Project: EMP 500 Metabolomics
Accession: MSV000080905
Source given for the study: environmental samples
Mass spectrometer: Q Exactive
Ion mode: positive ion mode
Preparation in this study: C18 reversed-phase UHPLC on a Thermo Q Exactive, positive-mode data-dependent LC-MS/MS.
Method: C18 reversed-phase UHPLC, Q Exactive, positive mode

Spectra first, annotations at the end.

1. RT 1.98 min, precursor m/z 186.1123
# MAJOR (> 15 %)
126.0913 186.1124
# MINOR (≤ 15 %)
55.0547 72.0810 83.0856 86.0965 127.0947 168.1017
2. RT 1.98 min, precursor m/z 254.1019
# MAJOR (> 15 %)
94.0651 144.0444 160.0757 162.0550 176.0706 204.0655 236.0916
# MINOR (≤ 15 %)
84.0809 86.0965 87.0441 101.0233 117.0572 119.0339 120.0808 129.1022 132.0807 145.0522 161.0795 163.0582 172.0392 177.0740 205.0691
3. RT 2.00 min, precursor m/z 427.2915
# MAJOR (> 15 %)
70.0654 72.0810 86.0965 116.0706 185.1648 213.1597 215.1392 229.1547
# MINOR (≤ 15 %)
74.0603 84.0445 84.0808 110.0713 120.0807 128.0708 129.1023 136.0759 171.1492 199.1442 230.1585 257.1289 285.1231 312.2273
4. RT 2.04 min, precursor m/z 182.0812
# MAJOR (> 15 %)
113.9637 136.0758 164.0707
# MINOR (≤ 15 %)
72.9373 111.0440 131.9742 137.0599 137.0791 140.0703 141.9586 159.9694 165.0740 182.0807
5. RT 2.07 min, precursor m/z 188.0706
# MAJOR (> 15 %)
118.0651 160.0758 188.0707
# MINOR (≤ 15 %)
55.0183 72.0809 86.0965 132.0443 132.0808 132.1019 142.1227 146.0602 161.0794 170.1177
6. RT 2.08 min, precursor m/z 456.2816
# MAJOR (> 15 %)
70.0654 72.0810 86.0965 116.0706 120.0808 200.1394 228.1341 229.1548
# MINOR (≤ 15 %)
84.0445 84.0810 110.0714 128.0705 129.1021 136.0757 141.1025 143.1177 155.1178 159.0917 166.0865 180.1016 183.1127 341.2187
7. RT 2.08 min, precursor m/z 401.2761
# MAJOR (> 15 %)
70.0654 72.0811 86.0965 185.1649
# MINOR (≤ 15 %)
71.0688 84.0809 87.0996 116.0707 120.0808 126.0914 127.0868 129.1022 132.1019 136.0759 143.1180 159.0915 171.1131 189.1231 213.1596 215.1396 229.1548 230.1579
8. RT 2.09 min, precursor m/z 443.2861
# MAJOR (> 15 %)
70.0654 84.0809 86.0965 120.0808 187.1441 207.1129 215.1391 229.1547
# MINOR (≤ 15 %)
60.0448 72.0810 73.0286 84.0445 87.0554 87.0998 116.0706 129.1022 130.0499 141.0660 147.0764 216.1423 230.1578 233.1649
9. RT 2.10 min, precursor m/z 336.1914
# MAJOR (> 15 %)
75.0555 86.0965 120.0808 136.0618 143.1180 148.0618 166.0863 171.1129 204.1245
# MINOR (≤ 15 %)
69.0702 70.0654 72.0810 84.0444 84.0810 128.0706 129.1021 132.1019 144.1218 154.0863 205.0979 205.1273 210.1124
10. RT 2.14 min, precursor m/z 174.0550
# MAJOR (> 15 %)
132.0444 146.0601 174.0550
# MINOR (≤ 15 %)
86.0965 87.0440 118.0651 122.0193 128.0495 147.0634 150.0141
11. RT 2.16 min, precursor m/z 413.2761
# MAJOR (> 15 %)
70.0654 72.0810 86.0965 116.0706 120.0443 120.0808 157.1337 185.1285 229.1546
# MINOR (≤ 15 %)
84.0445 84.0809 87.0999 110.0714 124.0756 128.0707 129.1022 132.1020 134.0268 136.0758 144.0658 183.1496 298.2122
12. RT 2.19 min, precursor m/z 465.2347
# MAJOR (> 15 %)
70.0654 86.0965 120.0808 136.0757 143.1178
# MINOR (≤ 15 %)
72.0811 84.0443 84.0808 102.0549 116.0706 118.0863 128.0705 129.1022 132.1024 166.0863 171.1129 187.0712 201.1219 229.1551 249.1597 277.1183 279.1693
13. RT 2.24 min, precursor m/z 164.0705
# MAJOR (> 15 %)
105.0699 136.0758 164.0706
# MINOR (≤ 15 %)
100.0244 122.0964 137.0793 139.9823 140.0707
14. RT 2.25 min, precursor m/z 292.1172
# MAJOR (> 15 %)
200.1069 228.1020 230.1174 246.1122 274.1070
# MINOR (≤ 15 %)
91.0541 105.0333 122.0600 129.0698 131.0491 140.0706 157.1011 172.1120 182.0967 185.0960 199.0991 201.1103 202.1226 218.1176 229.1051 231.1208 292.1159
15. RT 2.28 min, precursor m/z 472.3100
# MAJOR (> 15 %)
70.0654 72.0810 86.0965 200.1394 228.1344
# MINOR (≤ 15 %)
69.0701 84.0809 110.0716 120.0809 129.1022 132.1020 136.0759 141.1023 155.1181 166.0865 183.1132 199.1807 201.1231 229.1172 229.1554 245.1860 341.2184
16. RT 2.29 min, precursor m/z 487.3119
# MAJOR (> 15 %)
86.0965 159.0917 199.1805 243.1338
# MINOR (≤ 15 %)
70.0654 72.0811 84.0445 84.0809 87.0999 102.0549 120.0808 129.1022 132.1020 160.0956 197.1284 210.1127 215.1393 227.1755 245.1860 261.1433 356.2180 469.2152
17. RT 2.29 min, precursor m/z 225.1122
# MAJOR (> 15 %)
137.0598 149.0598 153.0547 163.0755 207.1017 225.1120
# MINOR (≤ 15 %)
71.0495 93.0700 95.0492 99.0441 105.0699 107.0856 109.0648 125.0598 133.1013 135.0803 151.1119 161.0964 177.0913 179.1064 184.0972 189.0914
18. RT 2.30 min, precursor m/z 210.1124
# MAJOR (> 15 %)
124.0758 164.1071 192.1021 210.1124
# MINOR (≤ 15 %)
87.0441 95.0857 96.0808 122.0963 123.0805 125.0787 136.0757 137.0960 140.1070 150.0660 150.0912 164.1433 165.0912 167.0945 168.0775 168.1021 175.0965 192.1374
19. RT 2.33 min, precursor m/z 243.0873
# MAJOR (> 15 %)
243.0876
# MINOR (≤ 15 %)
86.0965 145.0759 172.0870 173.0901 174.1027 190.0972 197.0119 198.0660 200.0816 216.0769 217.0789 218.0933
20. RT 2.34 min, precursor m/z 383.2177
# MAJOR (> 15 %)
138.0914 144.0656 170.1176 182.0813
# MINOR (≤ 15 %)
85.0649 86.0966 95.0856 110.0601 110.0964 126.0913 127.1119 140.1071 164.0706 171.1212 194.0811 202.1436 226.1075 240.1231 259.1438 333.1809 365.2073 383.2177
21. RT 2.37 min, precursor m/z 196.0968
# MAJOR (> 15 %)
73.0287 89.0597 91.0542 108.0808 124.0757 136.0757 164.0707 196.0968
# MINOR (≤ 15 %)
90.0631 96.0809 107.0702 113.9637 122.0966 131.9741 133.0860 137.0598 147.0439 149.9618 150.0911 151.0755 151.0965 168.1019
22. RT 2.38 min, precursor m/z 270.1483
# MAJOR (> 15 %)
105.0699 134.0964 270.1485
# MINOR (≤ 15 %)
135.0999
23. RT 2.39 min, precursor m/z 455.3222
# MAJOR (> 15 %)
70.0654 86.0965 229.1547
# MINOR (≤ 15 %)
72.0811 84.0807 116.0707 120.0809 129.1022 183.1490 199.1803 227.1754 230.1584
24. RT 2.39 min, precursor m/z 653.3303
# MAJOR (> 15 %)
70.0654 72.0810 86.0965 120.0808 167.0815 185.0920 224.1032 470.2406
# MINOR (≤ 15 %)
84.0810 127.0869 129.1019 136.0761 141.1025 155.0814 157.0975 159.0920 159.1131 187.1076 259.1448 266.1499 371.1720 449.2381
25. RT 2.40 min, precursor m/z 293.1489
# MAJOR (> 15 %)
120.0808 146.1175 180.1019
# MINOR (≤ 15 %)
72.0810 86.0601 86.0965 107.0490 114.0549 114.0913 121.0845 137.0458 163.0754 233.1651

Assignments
1 (186.1123): Composition C9H16NO3+; not identified further.
Peaks:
- 55.0547 C4H7+
- 83.0856 C6H11+
- 126.0913 C7H12NO+ (C2H4O2 lost)
- 186.1124 C9H16NO3+ precursor
2 (254.1019): Ion C12H16NO5+, likely [M+H]+ of C12H15NO5; structure open.
Peaks:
- 94.0651 C6H8N+
- 132.0807 C9H10N+
- 144.0444 C9H6NO+
- 145.0522 C9H7NO+•
- 160.0757 C10H10NO+ (C2H6O4 lost)
- 162.0550 C9H8NO2+ (C3H8O3 lost)
- 172.0392 C10H6NO2+ (C2H10O3 lost)
- 176.0706 C10H10NO2+ (C2H6O3 lost)
- 204.0655 C11H10NO3+ (CH6O2 lost)
- 236.0916 C12H14NO4+ (H2O lost)
Ranked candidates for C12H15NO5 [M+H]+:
- dimethyl 2-anilino-2-hydroxybutanedioate, COC(=O)CC(O)(Nc1ccccc1)C(=O)OC, p=30%
- COC(=O)C(C(=O)OC)C(O)Nc1ccccc1 (in silico), p=6%
- not listed, p=64%
3 (427.2915): Ion C21H39N4O5+, likely [M+H]+ of C21H38N4O5; structure open. Likely class: Polypeptides.
Peaks:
- 70.0654 C4H8N+
- 72.0810 C4H10N+
- 74.0603 C3H8NO+
- 84.0445 C4H6NO+
- 84.0808 C5H10N+
- 86.0965 C5H12N+
- 110.0713 C5H8N3+
- 116.0706 C5H10NO2+
- 120.0807 C8H10N+
- 128.0708 C6H10NO2+
- 129.1023 C6H13N2O+
- 136.0759 C8H10NO+
- 171.1492 C9H19N2O+
- 185.1648 C10H21N2O+
- 199.1442 C10H19N2O2+
- 213.1597 C11H21N2O2+
- 215.1392 C10H19N2O3+
- 229.1547 C11H21N2O3+
- 312.2273 C16H30N3O3+
4 (182.0812): Ion C9H12NO3+, likely [M+H]+ of C9H11NO3; structure open.
Peaks:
- 111.0440 C6H7O2+ (C3H5NO lost)
- 136.0758 C8H10NO+ (CH2O2 lost)
- 164.0707 C9H10NO2+ (H2O lost)
- 182.0807 C9H12NO3+ precursor
5 (188.0706): Composition C11H10NO2+; not identified further.
Peaks:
- 118.0651 C8H8N+ (C3H2O2 lost)
- 132.0808 C9H10N+ (C2O2 lost)
- 160.0758 C10H10NO+ (CO lost)
- 188.0707 C11H10NO2+ precursor
6 (456.2816): Ion C21H38N5O6+, likely [M+H]+ of C21H37N5O6; structure open.
Peaks:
- 70.0654 C4H8N+
- 72.0810 C4H10N+
- 84.0445 C4H6NO+
- 84.0810 C5H10N+
- 86.0965 C5H12N+
- 110.0714 C5H8N3+
- 116.0706 C5H10NO2+
- 120.0808 C8H10N+
- 128.0705 C6H10NO2+
- 129.1021 C6H13N2O+
- 136.0757 C8H10NO+
- 141.1025 C7H13N2O+
- 143.1177 C7H15N2O+
- 155.1178 C8H15N2O+
- 159.0917 C10H11N2+
- 166.0865 C9H12NO2+
- 180.1016 C10H14NO2+
- 183.1127 C9H15N2O2+
- 200.1394 C9H18N3O2+
- 228.1341 C10H18N3O3+
- 229.1548 C11H21N2O3+
- 341.2187 C16H29N4O4+
7 (401.2761): Ion C19H37N4O5+, likely [M+H]+ of C19H36N4O5; structure open.
Peaks:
- 70.0654 C4H8N+
- 72.0811 C4H10N+
- 84.0809 C5H10N+
- 86.0965 C5H12N+
- 116.0707 C5H10NO2+
- 120.0808 C8H10N+
- 126.0914 C7H12NO+
- 127.0868 C6H11N2O+
- 129.1022 C6H13N2O+
- 132.1019 C6H14NO2+
- 136.0759 C8H10NO+
- 143.1180 C7H15N2O+
- 159.0915 C10H11N2+
- 171.1131 C8H15N2O2+
- 185.1649 C10H21N2O+
- 189.1231 C8H17N2O3+
- 213.1596 C11H21N2O2+
- 215.1396 C10H19N2O3+
- 229.1548 C11H21N2O3+
8 (443.2861): Ion C21H39N4O6+, likely [M+H]+ of C21H38N4O6; structure open.
Peaks:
- 60.0448 C2H6NO+
- 70.0654 C4H8N+
- 72.0810 C4H10N+
- 73.0286 C3H5O2+
- 84.0445 C4H6NO+
- 84.0809 C5H10N+
- 86.0965 C5H12N+
- 87.0554 C3H7N2O+
- 116.0706 C5H10NO2+
- 120.0808 C8H10N+
- 129.1022 C6H13N2O+
- 130.0499 C5H8NO3+
- 141.0660 C6H9N2O2+
- 147.0764 C5H11N2O3+
- 187.1441 C9H19N2O2+
- 207.1129 C11H15N2O2+
- 215.1391 C10H19N2O3+
- 229.1547 C11H21N2O3+
- 233.1649 C14H21N2O+
9 (336.1914): Ion C17H26N3O4+, likely [M+H]+ of C17H25N3O4; structure open.
Peaks:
- 69.0702 C5H9+
- 70.0654 C4H8N+
- 75.0555 C2H7N2O+
- 86.0965 C5H12N+
- 120.0808 C8H10N+
- 128.0706 C6H10NO2+
- 143.1180 C7H15N2O+
- 166.0863 C9H12NO2+
- 171.1129 C8H15N2O2+
- 210.1124 C11H16NO3+
Ranked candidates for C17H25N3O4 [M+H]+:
- Gly-Leu-Phe, CC(C)CC(NC(=O)CN)C(=O)NC(Cc1ccccc1)C(=O)O, p=8%
- Gly-Phe-Leu, CC(C)CC(NC(=O)C(Cc1ccccc1)NC(=O)CN)C(=O)O, p=4%
- not listed, p=88%
10 (174.0550): Composition C10H8NO2+; not identified further.
Peaks:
- 118.0651 C8H8N+ (C2O2 lost)
- 128.0495 C9H6N+ (CH2O2 lost)
- 132.0444 C8H6NO+ (C2H2O lost)
- 146.0601 C9H8NO+ (CO lost)
- 174.0550 C10H8NO2+ precursor
11 (413.2761): Ion C20H37N4O5+, likely [M+H]+ of C20H36N4O5; structure open.
Peaks:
- 70.0654 C4H8N+
- 72.0810 C4H10N+
- 84.0445 C4H6NO+
- 84.0809 C5H10N+
- 86.0965 C5H12N+
- 110.0714 C5H8N3+
- 116.0706 C5H10NO2+
- 120.0443 C7H6NO+
- 120.0808 C8H10N+
- 128.0707 C6H10NO2+
- 129.1022 C6H13N2O+
- 132.1020 C6H14NO2+
- 136.0758 C8H10NO+
- 144.0658 C6H10NO3+
- 157.1337 C8H17N2O+
- 183.1496 C10H19N2O+
- 185.1285 C9H17N2O2+
- 229.1546 C11H21N2O3+
- 298.2122 C15H28N3O3+
12 (465.2347): Ion C22H33N4O7+, likely [M+H]+ of C22H32N4O7; structure open. Likely class: Polypeptides.
Peaks:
- 70.0654 C4H8N+
- 72.0811 C4H10N+
- 84.0443 C4H6NO+
- 84.0808 C5H10N+
- 86.0965 C5H12N+
- 102.0549 C4H8NO2+
- 116.0706 C5H10NO2+
- 118.0863 C5H12NO2+
- 120.0808 C8H10N+
- 128.0705 C6H10NO2+
- 129.1022 C6H13N2O+
- 132.1024 C6H14NO2+
- 136.0757 C8H10NO+
- 143.1178 C7H15N2O+
- 166.0863 C9H12NO2+
- 171.1129 C8H15N2O2+
- 187.0712 C7H11N2O4+
- 229.1551 C11H21N2O3+
- 249.1597 C14H21N2O2+
- 277.1183 C14H17N2O4+
- 279.1693 C15H23N2O3+
13 (164.0705): Composition C9H10NO2+; not identified further.
Peaks:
- 105.0699 C8H9+ (CHNO2 lost)
- 136.0758 C8H10NO+ (CO lost)
- 164.0706 C9H10NO2+ precursor
14 (292.1172): Ion C15H18NO5+, likely [M+H]+ of C15H17NO5; structure open.
Peaks:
- 105.0333 C7H5O+
- 122.0600 C7H8NO+
- 129.0698 C10H9+
- 131.0491 C9H7O+
- 140.0706 C7H10NO2+
- 172.1120 C12H14N+
- 200.1069 C13H14NO+ (C2H4O4 lost)
- 202.1226 C13H16NO+ (C2H2O4 lost)
- 218.1176 C13H16NO2+ (C2H2O3 lost)
- 228.1020 C14H14NO2+ (CH2O2 + H2O lost)
- 230.1174 C14H16NO2+ (CH2O3 lost)
- 246.1122 C14H16NO3+ (CH2O2 lost)
- 274.1070 C15H16NO4+ (H2O lost)
- 292.1159 C15H18NO5+ precursor
15 (472.3100): Ion C22H42N5O6+, likely [M+H]+ of C22H41N5O6; structure open.
Peaks:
- 70.0654 C4H8N+
- 72.0810 C4H10N+
- 84.0809 C5H10N+
- 86.0965 C5H12N+
- 110.0716 C5H8N3+
- 120.0809 C8H10N+
- 129.1022 C6H13N2O+
- 132.1020 C6H14NO2+
- 166.0865 C9H12NO2+
- 183.1132 C9H15N2O2+
- 199.1807 C11H23N2O+
- 200.1394 C9H18N3O2+
- 201.1231 C9H17N2O3+
- 228.1344 C10H18N3O3+
- 229.1554 C11H21N2O3+
- 245.1860 C12H25N2O3+
- 341.2184 C16H29N4O4+
16 (487.3119): Ion C23H43N4O7+, likely [M+H]+ of C23H42N4O7; structure open.
Peaks:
- 70.0654 C4H8N+
- 72.0811 C4H10N+
- 84.0445 C4H6NO+
- 86.0965 C5H12N+
- 102.0549 C4H8NO2+
- 120.0808 C8H10N+
- 129.1022 C6H13N2O+
- 132.1020 C6H14NO2+
- 159.0917 C10H11N2+
- 197.1284 C10H17N2O2+
- 199.1805 C11H23N2O+
- 215.1393 C10H19N2O3+
- 227.1755 C12H23N2O2+
- 243.1338 C11H19N2O4+
- 245.1860 C12H25N2O3+
- 261.1433 C11H21N2O5+
- 356.2180 C17H30N3O5+
17 (225.1122): Composition C12H17O4+; not identified further.
Peaks:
- 71.0495 C4H7O+
- 93.0700 C7H9+
- 95.0492 C6H7O+
- 99.0441 C5H7O2+
- 105.0699 C8H9+
- 107.0856 C8H11+
- 109.0648 C7H9O+
- 125.0598 C7H9O2+
- 133.1013 C10H13+ (C2H4O4 lost)
- 135.0803 C9H11O+ (C3H6O3 lost)
- 137.0598 C8H9O2+ (C4H8O2 lost)
- 149.0598 C9H9O2+ (C3H8O2 lost)
- 151.1119 C10H15O+ (C2H2O3 lost)
- 153.0547 C8H9O3+ (C4H8O lost)
- 161.0964 C11H13O+ (CH2O2 + H2O lost)
- 163.0755 C10H11O2+ (C2H6O2 lost)
- 177.0913 C11H13O2+ (CH4O2 lost)
- 179.1064 C11H15O2+ (CH2O2 lost)
- 189.0914 C12H13O2+ (2 H2O lost)
- 207.1017 C12H15O3+ (H2O lost)
- 225.1120 C12H17O4+ precursor
18 (210.1124): Ion C11H16NO3+, likely [M+H]+ of C11H15NO3; structure open.
Peaks:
- 87.0441 C4H7O2+
- 95.0857 C7H11+
- 96.0808 C6H10N+
- 123.0805 C8H11O+ (C3H5NO2 lost)
- 124.0758 C7H10NO+ (C4H6O2 lost)
- 136.0757 C8H10NO+ (C3H6O2 lost)
- 140.1070 C8H14NO+ (C3H2O2 lost)
- 164.1071 C10H14NO+ (CH2O2 lost)
- 165.0912 C10H13O2+ (CH3NO lost)
- 168.1021 C9H14NO2+ (C2H2O lost)
- 192.1021 C11H14NO2+ (H2O lost)
- 210.1124 C11H16NO3+ precursor
19 (243.0873): lumichrome, C12H10N4O2, [M+H]+, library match (level 2). SMILES c1(O)nc(O)c2nc3cc(C)c(C)cc3nc2n1.
Peaks:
- 145.0759 C9H9N2+ (C3H2N2O2 lost)
- 172.0870 C10H10N3+ (C2HNO2 lost)
- 198.0660 C11H8N3O+ (CH3NO lost)
- 200.0816 C11H10N3O+ (HNCO lost)
- 216.0769 C11H10N3O2+ (HCN lost)
- 243.0876 C12H11N4O2+ precursor
20 (383.2177): Ion C19H31N2O6+, likely [M+H]+ of C19H30N2O6; structure open.
Peaks:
- 85.0649 C5H9O+
- 95.0856 C7H11+
- 110.0601 C6H8NO+
- 110.0964 C7H12N+
- 138.0914 C8H12NO+
- 140.1071 C8H14NO+
- 144.0656 C6H10NO3+
- 164.0706 C9H10NO2+
- 170.1176 C9H16NO2+
- 182.0813 C9H12NO3+
- 194.0811 C10H12NO3+
- 240.1231 C12H18NO4+
- 333.1809 C18H25N2O4+ (CH6O2 lost)
- 365.2073 C19H29N2O5+ (H2O lost)
- 383.2177 C19H31N2O6+ precursor
21 (196.0968): Composition C10H14NO3+; not identified further.
Peaks:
- 73.0287 C3H5O2+
- 89.0597 C4H9O2+
- 91.0542 C7H7+
- 96.0809 C6H10N+
- 107.0702 C4H11O3+ (C6H3N lost)
- 108.0808 C7H10N+ (C3H4O3 lost)
- 122.0966 C8H12N+ (C2H2O3 lost)
- 124.0757 C7H10NO+ (C3H4O2 lost)
- 136.0757 C8H10NO+ (C2H4O2 lost)
- 137.0598 C8H9O2+ (C2H5NO lost)
- 147.0439 C9H7O2+ (CH7NO lost)
- 150.0911 C9H12NO+ (CH2O2 lost)
- 151.0755 C9H11O2+ (CH3NO lost)
- 164.0707 C9H10NO2+ (CH4O lost)
- 168.1019 C9H14NO2+ (CO lost)
- 196.0968 C10H14NO3+ precursor
22 (270.1483): Ion C17H20NO2+, likely [M+H]+ of C17H19NO2; structure open.
Peaks:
- 105.0699 C8H9+
- 134.0964 C9H12N+
- 270.1485 C17H20NO2+ precursor
Ranked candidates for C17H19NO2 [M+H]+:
- 4-[2-(3-phenylprop-2-enylamino)ethyl]benzene-1,2-diol, Oc1ccc(CCNCC=Cc2ccccc2)cc1O, p=26%
- 3-phenyl-2-(2-phenylethylamino)propanoic acid, O=C(O)C(Cc1ccccc1)NCCc1ccccc1, p=8%
- 2-phenyl-3-(2-phenylethylamino)propanoic acid, O=C(O)C(CNCCc1ccccc1)c1ccccc1, p=7%
- not listed, p=59%
23 (455.3222): Composition C23H43N4O5+; not identified further. Likely class: Polypeptides.
Peaks:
- 70.0654 C4H8N+
- 86.0965 C5H12N+
- 120.0809 C8H10N+
- 183.1490 C10H19N2O+
- 199.1803 C11H23N2O+
- 227.1754 C12H23N2O2+
- 229.1547 C11H21N2O3+
24 (653.3303): Ion C33H45N6O8+, likely [M+H]+ of C33H44N6O8; structure open.
Peaks:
- 70.0654 C4H8N+
- 72.0810 C4H10N+
- 84.0810 C5H10N+
- 86.0965 C5H12N+
- 120.0808 C8H10N+
- 127.0869 C6H11N2O+
- 129.1019 C6H13N2O+
- 136.0761 C8H10NO+
- 141.1025 C7H13N2O+
- 155.0814 C7H11N2O2+
- 157.0975 C7H13N2O2+
- 159.0920 C10H11N2+
- 159.1131 C7H15N2O2+
- 167.0815 C8H11N2O2+
- 185.0920 C8H13N2O3+
- 187.1076 C8H15N2O3+
- 224.1032 C10H14N3O3+
- 259.1448 C15H19N2O2+
- 266.1499 C13H20N3O3+
- 371.1720 C19H23N4O4+
- 449.2381 C22H33N4O6+
- 470.2406 C24H32N5O5+
Ranked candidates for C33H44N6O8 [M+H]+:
- CC(C)C(NC(=O)C(CO)NC(=O)C1CCCN1C(=O)CNC(=O)C(N)Cc1ccccc1)C(=O)NC(Cc1ccccc1)C(=O)O (in silico), p=20%
- not listed, p=80%
25 (293.1489): Ion C15H21N2O4+, likely [M+H]+ of C15H20N2O4; structure open. Likely class: Carboxylic acids and derivatives.
Peaks:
- 86.0965 C5H12N+
- 114.0913 C6H12NO+
- 120.0808 C8H10N+
- 146.1175 C7H16NO2+
- 180.1019 C10H14NO2+
Ranked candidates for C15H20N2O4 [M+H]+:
- COC(=O)C(Cc1ccccc1)NC(=O)C(C)NC(C)=O (in silico), p=23%
- not listed, p=77%
